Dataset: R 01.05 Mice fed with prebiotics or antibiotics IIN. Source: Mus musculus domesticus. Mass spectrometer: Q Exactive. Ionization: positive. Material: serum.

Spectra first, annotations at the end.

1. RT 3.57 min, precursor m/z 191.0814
mz = 53.936 y = 2.1
mz = 105.963 y = 17.6
mz = 116.967 y = 5.4
mz = 134.060 y = 9.4 annotation = C8H8NO+ loss of C2H3NO
mz = 139.982 y = 7.1
mz = 141.874 y = 2.4
mz = 146.060 y = 15.9 annotation = C9H8NO+ loss of CH3NO
mz = 162.055 y = 100.0 annotation = C9H8NO2+ loss of CH3N
mz = 167.977 y = 7.1
mz = 173.071 y = 17.3 annotation = C10H9N2O+ loss of H2O
mz = 174.055 y = 23.4 annotation = C10H8NO2+ loss of NH3
mz = 191.082 y = 20.0 annotation = precursor
2. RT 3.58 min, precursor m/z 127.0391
mz = 53.039 y = 13.3 annotation = C4H5+ loss of C2H2O3
mz = 55.019 y = 26.7 annotation = C3H3O+ loss of C3H4O2
mz = 57.034 y = 5.7 annotation = C3H5O+ loss of C3H2O2
mz = 67.928 y = 2.6
mz = 67.931 y = 5.1
mz = 69.034 y = 5.2 annotation = C4H5O+ loss of C2H2O2
mz = 71.050 y = 15.8 annotation = C4H7O+ loss of C2O2
mz = 81.034 y = 11.9 annotation = C5H5O+ loss of CH2O2
mz = 81.071 y = 6.0
mz = 82.066 y = 2.3
mz = 99.045 y = 6.3 annotation = C5H7O2+ loss of CO
mz = 109.029 y = 13.8 annotation = C6H5O2+ loss of H2O
mz = 110.054 y = 2.2
mz = 115.034 y = 2.0
mz = 127.039 y = 100.0 annotation = precursor
3. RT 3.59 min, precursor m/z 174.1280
mz = 118.066 y = 10.2 annotation = C8H8N+ loss of C4H8
mz = 132.081 y = 20.7 annotation = C9H10N+ loss of C3H6
mz = 144.081 y = 3.2 annotation = C10H10N+ loss of C2H6
mz = 145.089 y = 6.8 annotation = C10H11N+•
mz = 146.061 y = 7.4
mz = 159.105 y = 6.0 annotation = C11H13N+•
mz = 174.128 y = 100.0 annotation = precursor
4. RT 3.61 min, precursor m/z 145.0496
mz = 53.039 y = 16.2 annotation = C4H5+ loss of C2H4O4
mz = 55.019 y = 7.1 annotation = C3H3O+ loss of C3H6O3
mz = 57.034 y = 11.6 annotation = C3H5O+ loss of C3H4O3
mz = 71.050 y = 39.7 annotation = C4H7O+ loss of C2H2O3
mz = 81.034 y = 8.7 annotation = C5H5O+ loss of CH2O2 + H2O
mz = 85.029 y = 10.1 annotation = C4H5O2+ loss of C2H4O2
mz = 99.045 y = 100.0 annotation = C5H7O2+ loss of CH2O2
mz = 127.039 y = 20.6 annotation = C6H7O3+ loss of H2O
mz = 145.050 y = 13.9 annotation = precursor
5. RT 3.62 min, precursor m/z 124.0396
mz = 66.999 y = 3.2
mz = 68.050 y = 4.5 annotation = C4H6N+ loss of C2O2
mz = 68.960 y = 4.1
mz = 96.045 y = 13.6 annotation = C5H6NO+ loss of CO
mz = 112.040 y = 23.5
mz = 124.040 y = 100.0 annotation = precursor
6. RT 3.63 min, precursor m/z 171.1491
mz = 55.055 y = 32.1 annotation = C4H7+
mz = 69.071 y = 9.1 annotation = C5H9+
mz = 72.045 y = 100.0 annotation = C3H6NO+ loss of C6H13N
mz = 79.055 y = 7.0 annotation = C6H7+ loss of C3H12N2O
mz = 81.070 y = 4.8 annotation = C6H9+ loss of C3H10N2O
mz = 83.086 y = 27.5 annotation = C6H11+ loss of C3H8N2O
mz = 89.072 y = 96.1 annotation = C3H9N2O+ loss of C6H10
mz = 93.070 y = 6.2 annotation = C7H9+ loss of C2H10N2O
mz = 97.008 y = 11.9
mz = 107.086 y = 5.6 annotation = C8H11+ loss of CH8N2O
mz = 107.951 y = 4.7
mz = 120.024 y = 5.6
mz = 125.060 y = 4.7
mz = 125.962 y = 4.7
mz = 130.008 y = 8.0
mz = 148.019 y = 7.1
mz = 148.977 y = 14.1
mz = 171.149 y = 94.2 annotation = precursor
7. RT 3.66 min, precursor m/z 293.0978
mz = 56.050 y = 12.5 annotation = C3H6N+
mz = 60.045 y = 11.2 annotation = C2H6NO+
mz = 74.061 y = 19.1 annotation = C3H8NO+
mz = 86.061 y = 25.8 annotation = C4H8NO+
mz = 88.040 y = 10.0 annotation = C3H6NO2+
mz = 102.055 y = 6.0 annotation = C4H8NO2+
mz = 104.071 y = 2.3 annotation = C4H10NO2+
mz = 114.055 y = 17.1 annotation = C5H8NO2+
mz = 132.066 y = 79.0 annotation = C5H10NO3+
mz = 160.060 y = 100.0 annotation = C6H10NO4+
mz = 247.092 y = 2.4 annotation = C9H15N2O6+ loss of CH2O2
mz = 293.098 y = 36.2 annotation = precursor
8. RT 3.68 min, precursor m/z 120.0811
mz = 69.040 y = 3.3
mz = 72.041 y = 3.0
mz = 81.034 y = 3.3
mz = 93.070 y = 10.9 annotation = C7H9+ loss of HCN
mz = 103.055 y = 29.9 annotation = C8H7+ loss of NH3
mz = 116.866 y = 2.5
mz = 120.081 y = 100.0 annotation = precursor
9. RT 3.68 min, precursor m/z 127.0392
mz = 53.039 y = 14.7 annotation = C4H5+ loss of C2H2O3
mz = 55.019 y = 24.0 annotation = C3H3O+ loss of C3H4O2
mz = 57.034 y = 5.4 annotation = C3H5O+ loss of C3H2O2
mz = 67.000 y = 2.4
mz = 69.034 y = 2.8 annotation = C4H5O+ loss of C2H2O2
mz = 71.050 y = 16.4 annotation = C4H7O+ loss of C2O2
mz = 81.034 y = 11.9 annotation = C5H5O+ loss of CH2O2
mz = 81.071 y = 4.7
mz = 99.044 y = 4.0 annotation = C5H7O2+ loss of CO
mz = 109.029 y = 9.5 annotation = C6H5O2+ loss of H2O
mz = 109.048 y = 2.2
mz = 127.039 y = 100.0 annotation = precursor
10. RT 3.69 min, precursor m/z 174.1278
mz = 57.071 y = 3.5 annotation = C4H9+
mz = 58.066 y = 3.0 annotation = C3H8N+
mz = 68.998 y = 5.0
mz = 88.022 y = 2.9
mz = 118.065 y = 10.2 annotation = C8H8N+ loss of C4H8
mz = 131.073 y = 2.9 annotation = C9H9N+•
mz = 132.081 y = 19.1 annotation = C9H10N+ loss of C3H6
mz = 133.008 y = 4.9
mz = 145.089 y = 4.9 annotation = C10H11N+•
mz = 146.060 y = 5.2
mz = 146.081 y = 3.6
mz = 151.939 y = 5.8
mz = 159.104 y = 8.0 annotation = C11H13N+•
mz = 174.128 y = 100.0 annotation = precursor
11. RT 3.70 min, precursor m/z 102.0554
mz = 56.050 y = 11.7 annotation = C3H6N+ loss of CH2O2
mz = 56.966 y = 33.8
mz = 57.034 y = 18.5 annotation = C3H5O+ loss of CH3NO
mz = 57.071 y = 3.7
mz = 58.066 y = 2.6
mz = 60.045 y = 7.6 annotation = C2H6NO+ loss of C2H2O
mz = 74.061 y = 10.9 annotation = C3H8NO+ loss of CO
mz = 84.045 y = 8.3 annotation = C4H6NO+ loss of H2O
mz = 85.029 y = 100.0 annotation = C4H5O2+ loss of NH3
mz = 97.008 y = 4.8
mz = 102.055 y = 17.8 annotation = precursor
12. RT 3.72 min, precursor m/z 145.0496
mz = 53.039 y = 16.0 annotation = C4H5+ loss of C2H4O4
mz = 55.019 y = 9.6 annotation = C3H3O+ loss of C3H6O3
mz = 57.034 y = 8.7 annotation = C3H5O+ loss of C3H4O3
mz = 71.050 y = 45.6 annotation = C4H7O+ loss of C2H2O3
mz = 81.034 y = 11.1 annotation = C5H5O+ loss of CH2O2 + H2O
mz = 85.029 y = 11.0 annotation = C4H5O2+ loss of C2H4O2
mz = 91.969 y = 5.4
mz = 99.044 y = 100.0 annotation = C5H7O2+ loss of CH2O2
mz = 127.039 y = 30.2 annotation = C6H7O3+ loss of H2O
mz = 145.050 y = 26.9 annotation = precursor

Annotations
1 (191.0814): Ion formula C10H11N2O2+; adduct and structure open. Confidence 1.00.
2 (127.0391): Ion formula C6H7O3+; adduct and structure open. Likely class: Pyrans.
3 (174.1280): 2,2,4-Trimethyl-1,2-dihydroquinoline, C12H15N, [M+H]+, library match (level 2). SMILES CC1=CC(C)(C)Nc2ccccc21. (Quinolines and derivatives)
4 (145.0496): Ion formula C6H9O4+; adduct and structure open.
5 (124.0396): Ion formula C6H6NO2+; adduct and structure open.
Ranked candidates for C6H5NO2 [M+H]+: 5-hydroxypyridine-2-carbaldehyde, O=Cc1ccc(O)cn1: 0.07; 3-hydroxypyridine-2-carbaldehyde, O=Cc1ncccc1O: 0.04; 4-oxo-1H-pyridine-2-carbaldehyde, O=Cc1cc(=O)cc[nH]1: 0.04; [1,3]dioxolo[4,5-b]pyridine, c1cnc2c(c1)OCO2: 0.04; other: 0.81
6 (171.1491): C9H19N2O+; most likely C9H18N2O as [M+H]+. No structure assigned. Confidence 0.91.
Ranked candidates for C9H18N2O [M+H]+: 3-Cyclohexyl-1,1-dimethylurea, CN(C)C(=O)NC1CCCCC1: 0.38; other: 0.62
7 (293.0978): [M+H]+, C10H16N2O8, O=C(O)CN(CCN(CC(=O)O)CC(=O)O)CC(=O)O, EDTA [level 2]
8 (120.0811): Ion formula C8H10N+; adduct and structure open.
9 (127.0392): Ion formula C6H7O3+; adduct and structure open. Likely class: Pyrans. Confidence 1.00.
10 (174.1278): Ion formula C12H16N+; adduct and structure open.
Ranked candidates for C12H15N [M+H]+: 2,2,4-Trimethyl-1,2-dihydroquinoline, CC1=CC(C)(C)Nc2ccccc21: 0.31; other: 0.69
11 (102.0554): Ion formula C4H8NO2+; adduct and structure open. May be an in-source fragment.
12 (145.0496): Ion formula C6H9O4+; adduct and structure open. Confidence 1.00.
